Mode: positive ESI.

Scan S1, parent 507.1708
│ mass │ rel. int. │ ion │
│ 145.052 │ 3 │  │
│ 165.056 │ 7 │  │
│ 175.039 │ 4 │  │
│ 183.065 │ 100 │ C9H11O4+ │
│ 184.069 │ 11 │  │
│ 193.160 │ 9 │  │
│ 207.065 │ 12 │ C11H11O4+ │
│ 345.117 │ 9 │  │
│ 369.117 │ 4 │  │
Assignment: C21H31O14+; most likely C21H30O14 as [M+H]+. No structure assigned. Likely class: Organooxygen compounds. (p = 0.98). tR 124 s.

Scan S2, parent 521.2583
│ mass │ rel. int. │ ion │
│ 121.028 │ 33 │ C7H5O2+ │
│ 121.064 │ 15 │  │
│ 138.093 │ 15 │  │
│ 146.108 │ 10 │ C11H14+• │
│ 149.098 │ 15 │  │
│ 161.132 │ 21 │ C12H17+ │
│ 163.152 │ 12 │  │
│ 173.132 │ 10 │ C13H17+ │
│ 191.144 │ 29 │ C13H19O+ │
│ 207.067 │ 21 │  │
│ 207.135 │ 19 │  │
│ 209.154 │ 100 │ C13H21O2+ │
│ 210.157 │ 15 │  │
│ 219.175 │ 12 │ C15H23O+ │
│ 223.096 │ 42 │ C12H15O4+ │
│ 225.148 │ 19 │ C13H21O3+ │
│ 227.168 │ 17 │  │
│ 237.188 │ 10 │  │
│ 367.137 │ 14 │  │
│ 385.150 │ 11 │  │
│ 387.203 │ 10 │ C19H31O8+ (C5H10O4 lost) │
│ 519.234 │ 10 │  │
Assignment: C24H41O12+; most likely C24H40O12 as [M+H]+. No structure assigned. Likely class: Fatty Acyls. (p = 0.91). tR 125 s.

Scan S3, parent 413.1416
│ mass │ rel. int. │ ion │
│ 109.103 │ 4 │  │
│ 119.036 │ 7 │  │
│ 127.038 │ 6 │  │
│ 136.062 │ 43 │ C5H6N5+ │
│ 147.048 │ 4 │  │
│ 147.072 │ 4 │  │
│ 161.071 │ 5 │  │
│ 162.042 │ 38 │ C6H4N5O+ │
│ 163.063 │ 6 │  │
│ 177.056 │ 4 │  │
│ 207.067 │ 4 │  │
│ 219.086 │ 4 │  │
│ 249.057 │ 4 │  │
│ 268.102 │ 3 │ C9H18NO8+ (C6H3N5 lost) │
│ 281.100 │ 100 │ C10H13N6O4+ (C5H8O4 lost) │
│ 282.107 │ 9 │  │
│ 293.032 │ 3 │  │
│ 296.088 │ 3 │  │
│ 375.109 │ 3 │  │
│ 411.081 │ 3 │  │
│ 413.147 │ 12 │  │
Assignment: Level 3: C15H20N6O8 | [M+H]+ | N6-Threonylcarbamoyladenosine or isomer | CC(O)C(NC(=O)Nc1ncnc2c1ncn2C1OC(CO)C(O)C1O)C(=O)O. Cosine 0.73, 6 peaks. tR 91 s.

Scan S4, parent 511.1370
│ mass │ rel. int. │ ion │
│ 119.087 │ 4 │  │
│ 134.996 │ 4 │  │
│ 149.098 │ 7 │  │
│ 160.087 │ 4 │  │
│ 170.057 │ 4 │  │
│ 205.131 │ 5 │  │
│ 224.749 │ 4 │  │
│ 232.046 │ 4 │  │
│ 235.117 │ 4 │  │
│ 245.086 │ 5 │  │
│ 247.078 │ 6 │  │
│ 256.041 │ 6 │  │
│ 267.066 │ 100 │ C16H11O4+ │
│ 268.065 │ 16 │  │
│ 285.056 │ 5 │  │
│ 299.096 │ 5 │  │
│ 341.003 │ 6 │  │
│ 388.964 │ 5 │  │
│ 474.154 │ 4 │  │
│ 475.836 │ 4 │  │
│ 508.199 │ 4 │  │
│ 509.230 │ 13 │  │
Assignment: Ion formula C28H24NaO8+; adduct and structure open. Likely class: Coumarins and derivatives. Another ion of the same compound would help confirm this. (p = 0.92). tR 232 s.

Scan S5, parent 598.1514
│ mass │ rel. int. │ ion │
│ 177.032 │ 16 │  │
│ 189.053 │ 6 │  │
│ 207.068 │ 8 │ C9H8FN4O+ │
│ 231.043 │ 5 │  │
│ 233.060 │ 6 │  │
│ 257.069 │ 7 │ C6H11F2N4O5+ │
│ 258.036 │ 17 │  │
│ 272.091 │ 79 │  │
│ 273.057 │ 100 │  │
│ 273.097 │ 11 │  │
│ 274.064 │ 17 │  │
│ 275.064 │ 7 │  │
│ 288.068 │ 6 │  │
│ 306.073 │ 9 │  │
│ 337.107 │ 12 │  │
│ 338.104 │ 5 │  │
│ 434.149 │ 8 │  │
│ 451.097 │ 11 │  │
│ 580.141 │ 50 │ C23H21F3N7O8+ (H2O lost) │
│ 581.137 │ 9 │  │
│ 596.193 │ 23 │  │
│ 598.143 │ 17 │  │
Assignment: Formula C23H22F3N7O9 ([M+H]+), rings plus double bonds: 15. No structure assigned. tR 177 s.

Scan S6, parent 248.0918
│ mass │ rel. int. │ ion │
│ 101.058 │ 5 │  │
│ 115.047 │ 5 │  │
│ 127.046 │ 9 │  │
│ 134.944 │ 4 │  │
│ 152.136 │ 4 │  │
│ 159.016 │ 5 │  │
│ 168.034 │ 7 │  │
│ 189.055 │ 71 │ C11H9O3+ (C2H5NO lost) │
│ 190.058 │ 7 │  │
│ 191.051 │ 6 │  │
│ 193.049 │ 9 │ C10H9O4+ (C3H5N lost) │
│ 198.093 │ 6 │  │
│ 214.062 │ 4 │  │
│ 229.088 │ 6 │  │
│ 229.114 │ 9 │  │
│ 231.065 │ 100 │ C13H11O4+ (NH3 lost) │
│ 232.072 │ 12 │ C13H12O4+• │
│ 232.098 │ 6 │  │
│ 233.071 │ 5 │  │
│ 235.065 │ 4 │  │
│ 238.119 │ 7 │  │
│ 246.096 │ 6 │  │
Assignment: Ion formula C13H14NO4+; adduct and structure open. Another ion of the same compound would help confirm this. (p = 0.98). tR 179 s.

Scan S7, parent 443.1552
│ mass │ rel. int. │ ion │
│ 85.028 │ 13 │ C4H5O2+ │
│ 127.039 │ 14 │ C6H7O3+ │
│ 135.086 │ 11 │  │
│ 137.055 │ 8 │  │
│ 145.048 │ 13 │  │
│ 163.068 │ 8 │  │
│ 166.119 │ 8 │  │
│ 167.069 │ 10 │  │
│ 170.111 │ 8 │  │
│ 181.051 │ 7 │  │
│ 189.037 │ 15 │  │
│ 195.102 │ 100 │ C11H15O3+ │
│ 207.063 │ 8 │  │
│ 242.114 │ 7 │  │
│ 258.124 │ 11 │ C16H18O3+• │
│ 303.034 │ 7 │ C11H11O10+ (C9H16O lost) │
│ 351.114 │ 9 │  │
│ 381.196 │ 7 │  │
│ 407.135 │ 7 │ C20H23O9+ (2 H2O lost) │
│ 409.190 │ 7 │  │
│ 419.107 │ 7 │  │
│ 440.697 │ 7 │  │
Assignment: Ion formula C20H27O11+; adduct and structure open. (p = 0.94). tR 207 s.

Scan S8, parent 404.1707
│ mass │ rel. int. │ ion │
│ 105.033 │ 19 │ C7H5O+ │
│ 224.107 │ 100 │ C15H14NO+ (C6H12O6 lost) │
│ 225.108 │ 11 │  │
│ 242.117 │ 37 │ C15H16NO2+ (C6H10O5 lost) │
│ 243.116 │ 13 │ C19H15+ (C2H11NO7 lost) │
Assignment: C21H26NO7+; most likely C21H25NO7 as [M+H]+. No structure assigned. (p = 0.92). tR 164 s.
Chance of each structure for C21H25NO7 [M+H]+: O=C(NCC(OC1OC(CO)C(O)C(O)C1O)c1ccccc1)c1ccccc1 50%; none of these 50%

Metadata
Source: Citrus sinensis
Mass spectrometer: maXis 4G
Preparation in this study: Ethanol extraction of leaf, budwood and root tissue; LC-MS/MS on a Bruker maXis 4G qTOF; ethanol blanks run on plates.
Sample metadata: disease rating: 1; extract: ethanol; health: Survivor; material: Roots; setting: orchard grove; strain: Hamlin scion; genotype: rootstock Swingle
Study: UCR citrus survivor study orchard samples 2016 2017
